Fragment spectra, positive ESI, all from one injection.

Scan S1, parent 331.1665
103.0533=7.9 [C8H7+] 120.0797=100.0 [C8H10N+] 121.0834=11.6 131.0498=2.5 166.0858=12.1 [C9H12NO2+]
Annotation: Composition C18H23N2O4+; not identified further. Class: Carboxylic acids and derivatives. Elutes at 36 s.
Chance of each structure for C9H11NO2 [2M+H]+: Phenylalanine, NC(Cc1ccccc1)C(=O)O 0.30 | not listed 0.70

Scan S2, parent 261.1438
84.0444=100.0 [C4H6NO+] 84.0776=5.3 85.0467=6.4 86.0951=48.3 [C5H12N+] 102.0548=17.8 [C4H8NO2+] 103.0532=5.4 [C8H7+]
110.0700=16.6 120.0809=8.9 [C8H10N+] 129.0651=9.0 [C5H9N2O2+] 129.0997=5.9 130.0843=5.2 132.0802=5.4 [C9H10N+]
132.1028=9.5 136.0523=5.2 197.1250=11.7
Annotation: C11H21N2O5+; most likely C11H20N2O5 as [M+H]+. No structure assigned. Class: Carboxylic acids and derivatives. Elutes at 38 s.
Chance of each structure for C11H20N2O5 [M+H]+: Glu-Leu, CC(C)CC(NC(=O)C(N)CCC(=O)O)C(=O)O 0.07 | glutamylisoleucine, CCC(C)C(NC(=O)C(N)CCC(=O)O)C(=O)O 0.04 | not listed 0.89

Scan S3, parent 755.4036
129.0997=20.9 200.1024=31.9 214.1149=23.5 [C15H15F+•] 229.1568=17.7 230.1119=100.0 [C9H16N3O4+] 243.1370=14.6
268.1633=14.5 [C13H22N3O3+] 297.1547=17.4 299.2043=16.8 [C12H25N7O2+•] 314.1445=14.7 [C12H20N5O5+] 325.1513=13.5 342.1779=20.3
343.1987=34.0 344.1940=17.6 [C19H26N3O3+] 370.2504=19.7 385.2177=14.6 [C16H29N6O5+] 397.1921=14.6 398.2333=35.1
399.2398=16.9 413.2159=40.9 438.2324=45.7 [C29H29FN3+] 481.2781=24.6 498.3034=43.9 509.2845=14.0
526.2969=88.5 527.2985=40.9 753.3387=16.9 755.4023=74.5 [C41H52FN8O5+ precursor]
Annotation: C41H52FN8O5+ fits the precursor and fragments; [M+H]+ of C41H51FN8O5. Structure not assigned. Elutes at 176 s.

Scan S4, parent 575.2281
86.0948=13.3 101.0691=8.1 104.0527=44.9 [C4H10NS+] 120.0800=30.5 [C8H10N+] 129.0681=23.8 129.1010=8.0 [C6H13N2O+]
132.0781=10.8 136.0727=11.1 146.0614=15.1 159.0893=57.1 160.0947=9.9 167.0805=15.4 [C8H11N2O2+]
188.0706=95.7 189.0756=15.9 195.0766=22.6 201.1213=12.7 205.0968=51.8 [C11H13N2O2+] 206.0979=8.5
212.1026=49.3 [C9H14N3O3+] 217.1350=12.9 [C10H21N2OS+] 231.0926=10.8 240.0955=100.0 241.1028=14.7 255.1403=14.0
288.1335=11.7 [C15H18N3O3+] 331.1696=9.0 336.1403=26.7 [C21H22NOS+] 371.1336=10.5
Annotation: C26H35N6O7S+; most likely C26H34N6O7S as [M+H]+. No structure assigned. Class: Polypeptides. Elutes at 233 s.
Chance of each structure for C26H34N6O7S [M+H]+: CSCCC(NC(=O)C(CCC(N)=O)NC(=O)C1CCC(=O)N1)C(=O)NC(Cc1c[nH]c2ccccc12)C(=O)O (in silico) 0.22 | not listed 0.78

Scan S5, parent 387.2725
110.0720=6.7 112.0861=3.3 118.0652=3.5 120.0824=10.4 121.0766=2.7 130.0671=2.9
136.0751=6.8 [C8H10NO+] 146.0940=2.6 156.1393=6.4 178.0853=2.7 178.1185=22.4 [C9H17NNaO+] 179.1171=4.5 [C10H15N2O+]
196.1309=6.3 205.1297=100.0 [C10H18N2NaO+] 206.1340=18.0 208.1396=2.7 211.1105=2.6 219.1447=2.8
223.1052=2.9 232.1080=3.4 235.1186=2.7 252.0747=2.6 259.1309=3.2 268.0906=3.2
284.0978=2.9 290.7092=2.9 336.1373=2.8 351.1498=2.7
Annotation: Composition C20H36N4NaO2+; not identified further. Elutes at 242 s.

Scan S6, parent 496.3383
86.0956=2.4 104.1060=15.8 [C5H14NO+] 124.9988=5.3 [C2H6O4P+] 184.0724=100.0 185.0758=5.0 258.1088=2.4
313.2724=5.0 [C19H37O3+] 478.3282=4.1 [C24H49NO6P+] 496.3384=10.8 [C24H51NO7P+ precursor]
Annotation: Fragments are those of a lysophosphatidylcholine. Mass fits LPC 16:0, C24H50NO7P, as [M+H]+. Elutes at 404 s.

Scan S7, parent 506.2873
81.0709=3.7 93.0702=3.3 95.0848=4.1 [C7H11+] 95.0979=3.9 104.1058=19.1 [C5H14NO+] 109.1008=10.6 [C8H13+]
117.0685=4.6 [C9H9+] 119.0849=4.8 [C9H11+] 121.1004=3.3 123.1142=6.0 137.0997=3.3 137.1319=3.3
147.1147=4.1 161.1312=4.7 [C12H17+] 184.0706=17.1 208.0075=3.4 245.2259=4.4 [C18H29+] 263.2419=4.1
274.9558=4.0 306.2829=8.1 363.2900=10.8 365.2686=100.0 366.2700=15.4 368.2721=3.6
405.1830=3.4 475.2132=5.6 503.3549=47.3 504.3682=12.7
Annotation: Composition C24H45NO8P+; not identified further. Class: Glycerophospholipids. Elutes at 405 s.

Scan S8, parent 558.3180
81.0759=8.7 93.0727=8.1 107.0812=16.8 121.1010=8.5 [C9H13+] 124.0814=7.6 132.9894=9.2
146.9806=8.5 147.1181=7.4 179.1440=6.2 187.1447=7.1 196.1030=6.1 203.1806=7.1
233.1144=8.0 249.1843=7.1 [C16H25O2+] 269.1328=6.2 281.3085=7.5 286.1459=7.7 328.1298=6.4 [C15H23NO5P+]
357.2309=8.8 358.3154=9.6 361.1854=6.3 417.2972=100.0 [C26H41O4+] 418.2911=14.0 [C25H40NO4+] 418.3134=16.3
419.3142=14.5 [C26H43O4+] 497.2998=44.8 [C27H46O6P+] 499.2741=7.8 500.2682=6.3
Annotation: Composition C28H49NO8P+; not identified further. Class: Glycerophospholipids. Elutes at 434 s.

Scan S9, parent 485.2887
83.0842=9.1 [C6H11+] 91.0520=7.4 91.0685=8.6 102.0921=8.6 104.0609=22.4 [C8H8+•] 110.0605=10.3
111.0820=15.0 112.0828=9.8 125.0937=7.6 127.0719=16.1 133.1009=100.0 [C10H13+] 134.1039=36.0
149.0934=43.4 150.1014=7.0 153.0903=22.1 [C9H13O2+] 171.1122=6.7 185.1318=10.5 [C14H17+] 190.1179=6.3
230.1404=6.4 236.1264=19.6 237.1251=6.6 [C17H17O+] 240.1171=6.1 257.1748=8.2 262.1055=6.4
264.1169=8.7 341.3338=13.1 342.3494=7.1 423.2188=7.7
Annotation: CCCc1ccc(C2OC(C(O)CO)C3OC(c4ccc(CCC)cc4)OC(CCC)C3O2)cc1; C29H40O6, [M+H]+. No standard was run. Class: Benzene and substituted derivatives. Elutes at 481 s.
Chance of each structure for C29H40O6 [M+H]+: CCCc1ccc(C2OC(C(O)CO)C3OC(c4ccc(CCC)cc4)OC(CCC)C3O2)cc1 0.95 | not listed 0.05

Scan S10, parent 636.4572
130.1013=12.1 144.0781=9.3 184.0714=100.0 185.0748=11.4 197.0392=9.0 242.1495=12.2 [C9H25NO4P+]
247.1487=6.3 255.1173=9.9 258.1512=9.3 261.1744=6.7 264.2684=7.8 281.1052=8.4
321.0419=6.4 328.1640=8.6 [C16H27NO4P+] 332.1417=6.3 347.2000=8.9 382.0638=6.8 384.2039=9.2
395.3129=10.1 [C24H43O4+] 439.4430=6.0 448.5080=7.5 484.2331=6.2 571.3895=8.3 573.3488=6.0
574.3434=13.8 576.3227=9.2 598.6007=7.0 634.3486=26.8
Annotation: Level 3: PC 25:0 | C33H66NO8P | [M+H]+. Sum composition; the individual chains are not resolved. Elutes at 485 s.

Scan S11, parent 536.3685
102.0925=6.2 107.0830=7.6 123.1166=9.4 [C9H15+] 124.0206=6.2 142.0263=9.4 [C2H9NO4P+] 155.0065=6.5
184.0780=5.9 198.0514=6.5 [C5H13NO5P+] 200.2086=6.1 201.1275=8.5 216.0697=8.9 241.1523=8.6
262.1787=7.2 [C16H24NO2+] 269.1452=6.0 280.0949=6.8 281.1606=6.1 286.1406=9.3 [C10H25NO6P+] 311.1780=7.4
321.2103=8.0 321.3074=11.0 325.2161=6.6 340.3230=12.2 364.3696=10.1 365.3577=10.0
378.2514=6.9 395.3516=100.0 [C25H47O3+] 396.3557=12.0 533.2698=21.6
Annotation: Composition C27H55NO7P+; not identified further. Class: Glycerophospholipids. Elutes at 492 s.

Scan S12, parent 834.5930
184.0727=100.0 185.0758=6.2 207.9960=3.2 236.2379=31.1 237.2387=3.0 254.2461=3.2
264.2678=37.3 [C18H34N+] 265.2713=10.3 282.2798=5.8 361.2738=3.8 462.4642=5.0 [C31H60NO+] 474.4643=16.4 [C32H60NO+]
475.4652=3.1 476.4781=4.7 [C32H62NO+] 492.4760=92.7 [C32H62NO2+] 493.4806=31.2 494.4850=4.6 649.5198=4.0 [C36H73O9+]
650.5273=2.6 651.5322=3.0 654.5317=3.1 773.5184=6.1 775.5114=3.5 776.5935=4.2
816.5807=16.6 [C44H82NO12+] 817.5873=12.5 [C44H83NO12+•] 832.5806=9.9 834.5960=4.7 [C44H84NO13+ precursor]
Annotation: Formula only (level 4): C44H83NO13, [M+H]+. Elutes at 583 s.

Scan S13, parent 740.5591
184.0733=100.0 185.0800=8.1 [C9H13O4+] 186.0807=7.1 265.2593=3.2 308.2903=2.3 361.2707=7.3 [C23H37O3+]
378.2747=2.4 601.5157=7.5 [C39H69O4+] 602.5242=2.5 603.5385=10.6 681.4875=2.4 683.4988=4.9 [C39H72O7P+]
736.5681=3.9 737.5733=2.6 740.5646=6.3
Annotation: Lipid: PC O-34:4 (C42H78NO7P, [M+H]+). Elutes at 644 s.

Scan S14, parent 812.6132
146.9845=14.5 184.0747=100.0 184.1082=4.4 [C6H19NO3P+] 184.1859=5.6 185.0737=7.9 199.1503=3.7
337.2749=4.2 364.2799=3.7 469.2563=3.0 599.4982=3.5 605.5679=5.5 606.5366=8.4
627.5287=5.3 [C41H71O4+] 751.5198=4.2 752.5446=3.3 753.5491=3.4 809.5866=3.7 810.5976=22.0
812.6161=10.4 [C46H87NO8P+ precursor]
Annotation: [M+H]+ of PC 38:3, C46H86NO8P. Elutes at 710 s.

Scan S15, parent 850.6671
89.0576=8.8 124.9959=6.3 146.9792=12.3 184.0715=100.0 239.1657=7.0 430.0927=6.2
481.3341=8.8 505.0919=5.5 550.1913=5.3 554.4098=5.5 572.4426=7.4 [C32H63NO5P+] 577.5217=5.9
668.6015=8.6 669.6287=8.6 679.5979=5.1 787.6078=9.6 789.5779=16.6 790.5777=14.6
796.6393=10.8 847.6393=5.9 848.5664=5.3 848.6705=8.2 850.6674=10.6 [C50H93NO7P+ precursor]
Annotation: [M+H]+ of PC O-42:5, C50H92NO7P. Elutes at 733 s.

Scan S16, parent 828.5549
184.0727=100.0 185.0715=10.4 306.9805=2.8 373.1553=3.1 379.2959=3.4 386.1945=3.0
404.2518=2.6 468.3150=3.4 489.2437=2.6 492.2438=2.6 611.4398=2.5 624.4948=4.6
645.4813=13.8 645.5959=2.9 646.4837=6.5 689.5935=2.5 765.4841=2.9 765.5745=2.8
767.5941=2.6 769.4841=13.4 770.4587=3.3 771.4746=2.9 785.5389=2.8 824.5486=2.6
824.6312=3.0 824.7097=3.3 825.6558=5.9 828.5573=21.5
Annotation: Fragments are those of a phosphatidylcholine. Mass fits PC 40:9, C48H78NO8P, as [M+H]+. Elutes at 749 s.

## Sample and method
Source: Homo sapiens
MS platform: maXis
Study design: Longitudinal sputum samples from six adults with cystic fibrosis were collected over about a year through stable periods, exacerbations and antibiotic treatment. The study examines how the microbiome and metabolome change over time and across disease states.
Sample: clinical group: cystic fibrosis; method: Bruker maXis Impact II, C18 reversed-phase LC-MS/MS; extract: ethyl acetate and methanol; material: sputum
Study: Longitudinal CF Sputum Samples
MassIVE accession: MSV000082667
